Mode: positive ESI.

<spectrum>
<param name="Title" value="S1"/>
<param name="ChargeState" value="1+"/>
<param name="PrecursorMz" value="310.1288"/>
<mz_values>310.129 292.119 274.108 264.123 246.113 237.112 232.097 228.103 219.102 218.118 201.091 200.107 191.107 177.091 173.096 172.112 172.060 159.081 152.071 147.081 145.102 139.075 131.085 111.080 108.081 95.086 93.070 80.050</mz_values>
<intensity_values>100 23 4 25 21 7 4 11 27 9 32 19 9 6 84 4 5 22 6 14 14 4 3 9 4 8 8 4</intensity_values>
<assignment>"C15H20NO6+ (precursor)" "C15H18NO5+ loss of H2O" "C15H16NO4+ loss of 2 H2O" "C14H18NO4+ loss of CH2O2" "C14H16NO3+ loss of CH2O2 + H2O" "C13H17O4+ loss of C2H3NO2" "C13H14NO3+ loss of C2H6O3" "C14H14NO2+ loss of CH6O4" "C13H15O3+ loss of C2H5NO3" "C13H16NO2+ loss of C2H4O4" "C13H13O2+" "C13H14NO+" "C12H15O2+" "C11H13O2+" "C12H13O+" "C12H14N+" "C7H10NO4+" "C11H11O+" "C8H10NO2+" "C10H11O+" "C11H13+" "C8H11O2+" "C10H11+" "C7H11O+" "C7H10N+" "C7H11+" "C7H9+" "C5H6N+"</assignment>
</spectrum>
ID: Ion formula C15H20NO6+; adduct and structure open. It comes off at 194 s.

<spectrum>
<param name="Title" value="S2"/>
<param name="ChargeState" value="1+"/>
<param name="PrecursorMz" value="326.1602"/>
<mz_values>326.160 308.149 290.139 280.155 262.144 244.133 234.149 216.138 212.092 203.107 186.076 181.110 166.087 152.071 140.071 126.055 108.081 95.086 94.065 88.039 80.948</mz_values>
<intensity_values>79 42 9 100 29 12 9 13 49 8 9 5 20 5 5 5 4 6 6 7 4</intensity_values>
<assignment>"C16H24NO6+ (precursor)" "C16H22NO5+ loss of H2O" "C16H20NO4+ loss of 2 H2O" "C15H22NO4+ loss of CH2O2" "C15H20NO3+ loss of CH2O2 + H2O" "C15H18NO2+ loss of CH6O4" "C14H20NO2+ loss of C2H4O4" "C14H18NO+" "C10H14NO4+" "C13H15O2+" "C8H12NO4+" "" "C9H12NO2+" "C8H10NO2+" "C7H10NO2+" "C6H8NO2+" "C7H10N+" "C7H11+" "C6H8N+" "C3H6NO2+" ""</assignment>
</spectrum>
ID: Likely formula C16H23NO6 ([M+H]+, ion C16H24NO6+). Likely class: Carboxylic acids and derivatives. It comes off at 196 s.

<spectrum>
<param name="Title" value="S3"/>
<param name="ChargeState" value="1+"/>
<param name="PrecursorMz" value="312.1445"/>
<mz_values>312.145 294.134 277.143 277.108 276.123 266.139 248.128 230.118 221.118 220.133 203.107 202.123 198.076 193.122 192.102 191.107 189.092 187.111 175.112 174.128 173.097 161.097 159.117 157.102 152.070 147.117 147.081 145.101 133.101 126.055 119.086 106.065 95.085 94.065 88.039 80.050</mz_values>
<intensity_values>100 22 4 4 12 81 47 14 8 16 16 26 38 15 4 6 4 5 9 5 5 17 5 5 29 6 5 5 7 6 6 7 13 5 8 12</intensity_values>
<assignment>"C15H22NO6+ (precursor)" "C15H20NO5+ loss of H2O" "" "" "C15H18NO4+ loss of 2 H2O" "C14H20NO4+ loss of CH2O2" "C14H18NO3+ loss of CH2O2 + H2O" "C14H16NO2+ loss of CH6O4" "C13H17O3+ loss of C2H5NO3" "C13H18NO2+ loss of C2H4O4" "C13H15O2+" "C13H16NO+" "C9H12NO4+" "C12H17O2+" "C11H14NO2+" "C12H15O2+" "" "" "C12H15O+" "C12H16N+" "C12H13O+" "C11H13O+" "C12H15+" "C12H13+" "C8H10NO2+" "C11H15+" "C10H11O+" "C11H13+" "C10H13+" "C6H8NO2+" "C9H11+" "C7H8N+" "C7H11+" "C6H8N+" "C3H6NO2+" "C5H6N+"</assignment>
</spectrum>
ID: Level 2: 3-Pyrrolidineacetic acid, 2-carboxy-4-[(1Z,3E,5R)-5-carboxy-1-methyl-1,3-hexadien-1-yl]-, (2S,3S,4S)- | C15H21NO6 | [M+H]+ | CC(=CC=CC(C)C(=O)O)C1CNC(C(=O)O)C1CC(=O)O. (Carboxylic acids and derivatives). It comes off at 198 s.

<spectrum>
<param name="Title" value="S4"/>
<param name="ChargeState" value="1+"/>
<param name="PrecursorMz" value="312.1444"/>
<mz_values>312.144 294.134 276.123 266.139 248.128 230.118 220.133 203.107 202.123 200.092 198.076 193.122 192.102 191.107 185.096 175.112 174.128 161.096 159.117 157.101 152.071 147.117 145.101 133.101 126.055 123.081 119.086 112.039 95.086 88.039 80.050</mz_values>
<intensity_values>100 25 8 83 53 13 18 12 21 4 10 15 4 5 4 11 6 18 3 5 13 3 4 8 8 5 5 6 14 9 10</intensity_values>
<assignment>"C15H22NO6+ (precursor)" "C15H20NO5+ loss of H2O" "C15H18NO4+ loss of 2 H2O" "C14H20NO4+ loss of CH2O2" "C14H18NO3+ loss of CH2O2 + H2O" "C14H16NO2+ loss of CH6O4" "C13H18NO2+ loss of C2H4O4" "C13H15O2+" "C13H16NO+" "" "C9H12NO4+" "C12H17O2+" "C11H14NO2+" "C12H15O2+" "C13H13O+" "C12H15O+" "C12H16N+" "C11H13O+" "" "C12H13+" "C8H10NO2+" "C11H15+" "C11H13+" "C10H13+" "C6H8NO2+" "" "C9H11+" "" "C7H11+" "C3H6NO2+" "C5H6N+"</assignment>
</spectrum>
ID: Level 2: 3-Pyrrolidineacetic acid, 2-carboxy-4-[(1Z,3E,5R)-5-carboxy-1-methyl-1,3-hexadien-1-yl]-, (2S,3S,4S)- | C15H21NO6 | [M+H]+ | CC(=CC=CC(C)C(=O)O)C1CNC(C(=O)O)C1CC(=O)O Isomers are not excluded. Compound class: Organic acids and derivatives > Carboxylic acids and derivatives. It comes off at 203 s.

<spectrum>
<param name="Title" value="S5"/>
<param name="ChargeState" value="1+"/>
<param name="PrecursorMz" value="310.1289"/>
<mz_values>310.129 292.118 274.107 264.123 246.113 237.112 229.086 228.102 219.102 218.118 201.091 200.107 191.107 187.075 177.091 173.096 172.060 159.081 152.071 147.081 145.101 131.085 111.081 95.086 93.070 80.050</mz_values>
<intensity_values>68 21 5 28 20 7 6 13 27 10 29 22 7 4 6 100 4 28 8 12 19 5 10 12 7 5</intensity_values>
<assignment>"C15H20NO6+ (precursor)" "C15H18NO5+ loss of H2O" "C15H16NO4+ loss of 2 H2O" "C14H18NO4+ loss of CH2O2" "C14H16NO3+ loss of CH2O2 + H2O" "C13H17O4+ loss of C2H3NO2" "C14H13O3+ loss of CH7NO3" "C14H14NO2+ loss of CH6O4" "C13H15O3+ loss of C2H5NO3" "C13H16NO2+ loss of C2H4O4" "C13H13O2+" "C13H14NO+" "C12H15O2+" "C12H11O2+" "C11H13O2+" "C12H13O+" "C7H10NO4+" "C11H11O+" "C8H10NO2+" "C10H11O+" "C11H13+" "C10H11+" "C7H11O+" "C7H11+" "C7H9+" "C5H6N+"</assignment>
</spectrum>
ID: Ion formula C15H20NO6+; adduct and structure open. It comes off at 205 s.

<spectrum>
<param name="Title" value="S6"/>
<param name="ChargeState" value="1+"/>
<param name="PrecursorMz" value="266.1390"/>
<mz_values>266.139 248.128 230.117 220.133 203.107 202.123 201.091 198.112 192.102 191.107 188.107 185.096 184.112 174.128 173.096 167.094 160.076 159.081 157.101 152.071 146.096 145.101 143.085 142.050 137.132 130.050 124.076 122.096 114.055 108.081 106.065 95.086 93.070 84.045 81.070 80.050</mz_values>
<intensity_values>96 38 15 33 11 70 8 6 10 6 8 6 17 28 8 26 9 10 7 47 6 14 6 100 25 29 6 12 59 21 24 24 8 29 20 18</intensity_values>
<assignment>"C14H20NO4+ (precursor)" "C14H18NO3+ loss of H2O" "C14H16NO2+ loss of 2 H2O" "C13H18NO2+ loss of CH2O2" "C13H15O2+ loss of CH5NO2" "C13H16NO+ loss of CH2O2 + H2O" "C13H13O2+ loss of CH7NO2" "C10H16NO3+ loss of C4H4O" "C11H14NO2+ loss of C3H6O2" "C12H15O2+ loss of C2H5NO2" "C12H14NO+ loss of C2H6O3" "C13H13O+ loss of CH7NO3" "C13H14N+ loss of CH6O4" "C12H16N+ loss of C2H4O4" "C12H13O+ loss of C2H7NO3" "C9H13NO2+•" "C10H10NO+" "C11H11O+" "C12H13+" "C8H10NO2+" "C10H12N+" "C11H13+" "C11H11+" "C6H8NO3+" "C10H17+" "C5H8NO3+" "C7H10NO+" "C8H12N+" "C5H8NO2+" "C7H10N+" "C7H8N+" "C7H11+" "C7H9+" "C4H6NO+" "C6H9+" "C5H6N+"</assignment>
</spectrum>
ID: Ion formula C14H20NO4+; adduct and structure open. It comes off at 206 s.

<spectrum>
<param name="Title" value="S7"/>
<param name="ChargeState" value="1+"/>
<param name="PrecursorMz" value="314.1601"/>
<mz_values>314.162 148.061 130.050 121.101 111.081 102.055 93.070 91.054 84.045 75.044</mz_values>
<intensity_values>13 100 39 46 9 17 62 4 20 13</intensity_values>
<assignment>"C15H24NO6+ (precursor)" "C5H10NO4+ (*NC(CCC(=O)O)C(=O)O)" "C5H8NO3+" "C9H13+" "C7H11O+" "C4H8NO2+" "C7H9+" "C7H7+" "C4H6NO+" "C3H7O2+"</assignment>
</spectrum>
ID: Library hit: O=C(O)C(CCC(=O)O)NCC=C(C)CCC=C(C)C(=O)O; C15H23NO6; [M+H]+. It comes off at 207 s.

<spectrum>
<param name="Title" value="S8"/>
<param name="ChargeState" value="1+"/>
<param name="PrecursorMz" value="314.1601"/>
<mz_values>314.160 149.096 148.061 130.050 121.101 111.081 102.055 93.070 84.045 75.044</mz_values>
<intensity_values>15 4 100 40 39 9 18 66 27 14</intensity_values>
<assignment>"C15H24NO6+ (precursor)" "C10H13O+" "C5H10NO4+ (*NC(CCC(=O)O)C(=O)O)" "C5H8NO3+" "C9H13+" "C7H11O+" "C4H8NO2+" "C7H9+" "C4H6NO+" "C3H7O2+"</assignment>
</spectrum>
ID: Level 2: C15H23NO6 | [M+H]+ | CC(=CCNC(CCC(=O)O)C(=O)O)CCC=C(C)C(=O)O. It comes off at 212 s.

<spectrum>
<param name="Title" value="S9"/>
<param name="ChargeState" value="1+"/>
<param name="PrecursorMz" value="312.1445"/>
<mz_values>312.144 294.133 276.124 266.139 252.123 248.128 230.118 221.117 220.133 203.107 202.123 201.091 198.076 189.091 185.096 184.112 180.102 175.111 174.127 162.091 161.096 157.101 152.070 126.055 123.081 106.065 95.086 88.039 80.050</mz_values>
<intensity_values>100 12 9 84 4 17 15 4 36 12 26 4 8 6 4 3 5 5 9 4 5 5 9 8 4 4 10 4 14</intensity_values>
<assignment>"C15H22NO6+ (precursor)" "" "C15H18NO4+ loss of 2 H2O" "C14H20NO4+ loss of CH2O2" "" "C14H18NO3+ loss of CH2O2 + H2O" "C14H16NO2+ loss of CH6O4" "C13H17O3+ loss of C2H5NO3" "C13H18NO2+ loss of C2H4O4" "C13H15O2+" "C13H16NO+" "" "C9H12NO4+" "C12H13O2+" "C13H13O+" "" "" "C12H15O+" "C12H16N+" "" "C11H13O+" "C12H13+" "C8H10NO2+" "C6H8NO2+" "" "C7H8N+" "C7H11+" "C3H6NO2+" "C5H6N+"</assignment>
</spectrum>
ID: Tentative: 3-Pyrrolidineacetic acid, 2-carboxy-4-[(1Z,3E,5R)-5-carboxy-1-methyl-1,3-hexadien-1-yl]-, (2S,3S,4S)- (C15H21NO6, [M+H]+), CC(=CC=CC(C)C(=O)O)C1CNC(C(=O)O)C1CC(=O)O, or a close isomer. Compound class: Organic acids and derivatives > Carboxylic acids and derivatives. It comes off at 220 s.

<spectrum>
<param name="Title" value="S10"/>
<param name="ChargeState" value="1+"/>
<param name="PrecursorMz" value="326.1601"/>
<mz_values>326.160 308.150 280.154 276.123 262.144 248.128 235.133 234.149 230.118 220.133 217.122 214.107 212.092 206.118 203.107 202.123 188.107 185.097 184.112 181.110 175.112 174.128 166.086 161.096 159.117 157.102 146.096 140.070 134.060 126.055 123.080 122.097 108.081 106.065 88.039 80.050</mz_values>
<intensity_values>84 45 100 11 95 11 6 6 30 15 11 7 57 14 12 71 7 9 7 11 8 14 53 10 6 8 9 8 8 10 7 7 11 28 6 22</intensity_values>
<assignment>"C16H24NO6+ (precursor)" "C16H22NO5+ loss of H2O" "C15H22NO4+ loss of CH2O2" "C15H18NO4+ loss of CH6O2" "C15H20NO3+ loss of CH2O2 + H2O" "C14H18NO3+ loss of C2H6O3" "C14H19O3+ loss of C2H5NO3" "C14H20NO2+ loss of C2H4O4" "C14H16NO2+ loss of C2H8O4" "C13H18NO2+" "C14H17O2+" "C10H16NO4+" "C10H14NO4+" "C12H16NO2+" "C13H15O2+" "C13H16NO+" "C12H14NO+" "C13H13O+" "C13H14N+" "C10H15NO2+•" "C12H15O+" "C12H16N+" "C9H12NO2+" "C11H13O+" "C12H15+" "C12H13+" "C10H12N+" "C7H10NO2+" "C8H8NO+" "C6H8NO2+" "C8H11O+" "C8H12N+" "C7H10N+" "C7H8N+" "C3H6NO2+" "C5H6N+"</assignment>
</spectrum>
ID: Likely formula C16H23NO6 ([M+H]+, ion C16H24NO6+). Likely class: Carboxylic acids and derivatives. It comes off at 233 s.

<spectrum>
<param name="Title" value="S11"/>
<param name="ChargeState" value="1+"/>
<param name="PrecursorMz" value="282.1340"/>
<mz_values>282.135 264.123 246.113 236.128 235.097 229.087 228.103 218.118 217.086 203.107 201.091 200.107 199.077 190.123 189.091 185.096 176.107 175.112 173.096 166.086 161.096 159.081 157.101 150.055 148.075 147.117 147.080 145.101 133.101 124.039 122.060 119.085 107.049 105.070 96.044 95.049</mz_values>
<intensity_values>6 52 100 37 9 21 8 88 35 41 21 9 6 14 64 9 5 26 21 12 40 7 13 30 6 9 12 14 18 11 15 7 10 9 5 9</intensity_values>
<assignment>"C14H20NO5+ (precursor)" "C14H18NO4+ loss of H2O" "C14H16NO3+ loss of 2 H2O" "C13H18NO3+ loss of CH2O2" "C13H15O4+ loss of CH5NO" "C14H13O3+ loss of 2 H2O + NH3" "C14H14NO2+ loss of 3 H2O" "C13H16NO2+ loss of CH2O2 + H2O" "C13H13O3+ loss of CH7NO2" "C13H15O2+ loss of CH5NO3" "C13H13O2+ loss of CH7NO3" "C13H14NO+ loss of CH6O4" "" "C12H16NO+ loss of C2H4O4" "C12H13O2+ loss of C2H7NO3" "C13H13O+ loss of CH7NO4" "C11H14NO+" "C12H15O+" "C12H13O+" "C9H12NO2+" "C11H13O+" "C11H11O+" "C12H13+" "C8H8NO2+" "C9H10NO+" "C11H15+" "C10H11O+" "C11H13+" "C10H13+" "C6H6NO2+" "C7H8NO+" "C9H11+" "C7H7O+" "C8H9+" "C5H6NO+" "C6H7O+"</assignment>
</spectrum>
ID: Likely formula C14H19NO5 ([M+H]+, ion C14H20NO5+). It comes off at 288 s.

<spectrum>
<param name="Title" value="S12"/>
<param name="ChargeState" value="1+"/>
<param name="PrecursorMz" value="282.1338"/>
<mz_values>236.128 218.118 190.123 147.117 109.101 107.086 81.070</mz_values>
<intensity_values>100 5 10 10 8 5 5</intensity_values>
<assignment>"C13H18NO3+ loss of CH2O2" "C13H16NO2+ loss of CH2O2 + H2O" "C12H16NO+ loss of C2H4O4" "C11H15+" "C8H13+" "C8H11+" "C6H9+"</assignment>
</spectrum>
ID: Likely formula C14H19NO5 ([M+H]+, ion C14H20NO5+). It comes off at 312 s.

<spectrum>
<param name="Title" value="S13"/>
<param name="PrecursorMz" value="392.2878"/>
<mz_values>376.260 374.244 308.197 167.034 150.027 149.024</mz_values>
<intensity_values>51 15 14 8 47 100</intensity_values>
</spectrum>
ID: No confident match or formula. It comes off at 563 s.

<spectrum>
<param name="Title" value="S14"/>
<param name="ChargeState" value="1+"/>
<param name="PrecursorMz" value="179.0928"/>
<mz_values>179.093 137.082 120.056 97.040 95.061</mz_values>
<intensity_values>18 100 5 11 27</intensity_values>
<assignment>"C8H11N4O+ (precursor)" "C6H9N4+ loss of C2H2O" "C6H6N3+ loss of C2H5NO" "C4H5N2O+ loss of C4H6N2" "C5H7N2+ loss of C3H4N2O"</assignment>
</spectrum>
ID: Ion formula C8H11N4O+; adduct and structure open. It comes off at 690 s.

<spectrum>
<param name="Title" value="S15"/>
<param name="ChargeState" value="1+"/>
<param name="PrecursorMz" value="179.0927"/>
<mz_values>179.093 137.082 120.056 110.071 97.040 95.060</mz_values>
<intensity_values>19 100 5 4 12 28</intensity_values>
<assignment>"C8H11N4O+ (precursor)" "C6H9N4+ loss of C2H2O" "C6H6N3+ loss of C2H5NO" "C5H8N3+ loss of C3H3NO" "C4H5N2O+ loss of C4H6N2" "C5H7N2+ loss of C3H4N2O"</assignment>
</spectrum>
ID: Ion formula C8H11N4O+; adduct and structure open. It comes off at 695 s.

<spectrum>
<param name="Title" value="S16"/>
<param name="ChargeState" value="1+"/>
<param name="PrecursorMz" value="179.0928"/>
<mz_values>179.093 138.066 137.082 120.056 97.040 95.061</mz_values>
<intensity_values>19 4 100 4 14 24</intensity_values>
<assignment>"C8H11N4O+ (precursor)" "C6H8N3O+ loss of C2H3N" "C6H9N4+ loss of C2H2O" "C6H6N3+ loss of C2H5NO" "C4H5N2O+ loss of C4H6N2" "C5H7N2+ loss of C3H4N2O"</assignment>
</spectrum>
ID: Ion formula C8H11N4O+; adduct and structure open. It comes off at 701 s.

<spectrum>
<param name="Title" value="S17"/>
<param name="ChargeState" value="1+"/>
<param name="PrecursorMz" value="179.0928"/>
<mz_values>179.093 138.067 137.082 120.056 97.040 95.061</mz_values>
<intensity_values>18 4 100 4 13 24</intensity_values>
<assignment>"C8H11N4O+ (precursor)" "C6H8N3O+ loss of C2H3N" "C6H9N4+ loss of C2H2O" "C6H6N3+ loss of C2H5NO" "C4H5N2O+ loss of C4H6N2" "C5H7N2+ loss of C3H4N2O"</assignment>
</spectrum>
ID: Ion formula C8H11N4O+; adduct and structure open. It comes off at 706 s.

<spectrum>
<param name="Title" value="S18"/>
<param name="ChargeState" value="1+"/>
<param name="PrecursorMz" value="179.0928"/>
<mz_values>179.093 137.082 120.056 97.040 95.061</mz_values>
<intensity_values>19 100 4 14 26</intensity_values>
<assignment>"C8H11N4O+ (precursor)" "C6H9N4+ loss of C2H2O" "C6H6N3+ loss of C2H5NO" "C4H5N2O+ loss of C4H6N2" "C5H7N2+ loss of C3H4N2O"</assignment>
</spectrum>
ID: Ion formula C8H11N4O+; adduct and structure open. It comes off at 712 s.

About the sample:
MS platform: Q Exactive
Run details: run type: standard; method: Q Exactive; material: dainic acid A
Data set: 220420 EcoHABMBARI0421 EnvMetabOrbi
Accession: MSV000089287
